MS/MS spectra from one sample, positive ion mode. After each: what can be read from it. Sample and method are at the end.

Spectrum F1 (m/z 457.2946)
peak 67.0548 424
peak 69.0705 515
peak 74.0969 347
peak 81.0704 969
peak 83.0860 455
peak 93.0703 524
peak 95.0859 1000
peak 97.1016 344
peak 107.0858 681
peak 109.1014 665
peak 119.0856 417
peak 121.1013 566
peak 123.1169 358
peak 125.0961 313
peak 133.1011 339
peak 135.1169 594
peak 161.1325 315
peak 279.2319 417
Composition C28H41O5+; not identified further. Confidence 0.95. RT 475 s.
Peak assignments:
  67.0548 = C5H7+
  69.0705 = C5H9+
  81.0704 = C6H9+
  83.0860 = C6H11+
  93.0703 = C7H9+
  95.0859 = C7H11+
  97.1016 = C7H13+
  107.0858 = C8H11+
  109.1014 = C8H13+
  119.0856 = C9H11+
  125.0961 = C8H13O+
  161.1325 = C12H17+
  279.2319 = C18H31O2+

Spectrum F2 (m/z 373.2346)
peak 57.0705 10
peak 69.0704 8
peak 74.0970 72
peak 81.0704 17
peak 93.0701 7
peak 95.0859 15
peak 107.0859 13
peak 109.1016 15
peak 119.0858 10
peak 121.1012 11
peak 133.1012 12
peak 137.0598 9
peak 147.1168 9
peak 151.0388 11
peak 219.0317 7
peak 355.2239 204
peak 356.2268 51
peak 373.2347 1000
Likely formula C21H34O4 ([M+Na]+, ion C21H34NaO4+). Confidence 0.97. RT 477 s.
Peak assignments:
  57.0705 = C4H9+
  69.0704 = C5H9+
  81.0704 = C6H9+
  95.0859 = C7H11+
  107.0859 = C8H11+
  109.1016 = C8H13+
  119.0858 = C9H11+
  137.0598 = C8H9O2+
  151.0388 = C8H7O3+
  355.2239 = C21H32NaO3+ (H2O lost)
  373.2347 = C21H34NaO4+ precursor

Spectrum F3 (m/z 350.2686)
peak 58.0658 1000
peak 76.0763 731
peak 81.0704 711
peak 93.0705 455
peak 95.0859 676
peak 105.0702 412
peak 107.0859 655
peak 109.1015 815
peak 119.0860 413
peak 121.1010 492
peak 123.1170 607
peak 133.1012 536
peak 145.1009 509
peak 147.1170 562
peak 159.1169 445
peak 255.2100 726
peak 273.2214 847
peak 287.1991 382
Composition C21H36NO3+; not identified further. Confidence 1.00. RT 478 s.
Peak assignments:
  81.0704 = C6H9+
  93.0705 = C7H9+
  95.0859 = C7H11+
  105.0702 = C8H9+
  107.0859 = C8H11+
  109.1015 = C8H13+
  119.0860 = C9H11+
  273.2214 = C19H29O+ (C2H7NO2 lost)

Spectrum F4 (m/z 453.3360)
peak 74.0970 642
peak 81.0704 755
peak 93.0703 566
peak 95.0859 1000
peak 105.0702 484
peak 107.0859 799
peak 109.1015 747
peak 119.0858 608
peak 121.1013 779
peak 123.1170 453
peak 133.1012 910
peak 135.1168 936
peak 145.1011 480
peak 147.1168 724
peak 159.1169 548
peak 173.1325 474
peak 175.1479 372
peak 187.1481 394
Composition C30H45O3+; not identified further. Confidence 1.00. RT 478 s.
Peak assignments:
  81.0704 = C6H9+
  93.0703 = C7H9+
  95.0859 = C7H11+
  105.0702 = C8H9+
  107.0859 = C8H11+
  109.1015 = C8H13+
  119.0858 = C9H11+
  175.1479 = C13H19+
  187.1481 = C14H19+

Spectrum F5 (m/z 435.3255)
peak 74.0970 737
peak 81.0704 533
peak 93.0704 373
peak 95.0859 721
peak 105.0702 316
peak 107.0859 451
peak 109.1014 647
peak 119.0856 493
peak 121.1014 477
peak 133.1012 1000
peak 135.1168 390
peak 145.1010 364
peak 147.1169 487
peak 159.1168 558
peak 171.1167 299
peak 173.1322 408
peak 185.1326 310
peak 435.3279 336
Composition C30H43O2+; not identified further. Confidence 1.00. RT 479 s.
Peak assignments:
  81.0704 = C6H9+
  93.0704 = C7H9+
  95.0859 = C7H11+
  105.0702 = C8H9+
  107.0859 = C8H11+
  109.1014 = C8H13+
  119.0856 = C9H11+
  185.1326 = C14H17+
  435.3279 = C30H43O2+ precursor

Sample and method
Source given for the study: environmental samples
Acquired on: Q Exactive HF
Study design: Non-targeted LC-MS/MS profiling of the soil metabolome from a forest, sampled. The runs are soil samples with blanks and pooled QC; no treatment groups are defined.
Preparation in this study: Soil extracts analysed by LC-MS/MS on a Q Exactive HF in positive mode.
Setting: forest
Method: positive mode LC-MS/MS, Q Exactive HF
Material: forest soil
Title: Tuebingen Forest Soil Meta-Metabolome
Keywords: Soil, Meta-Metabolome
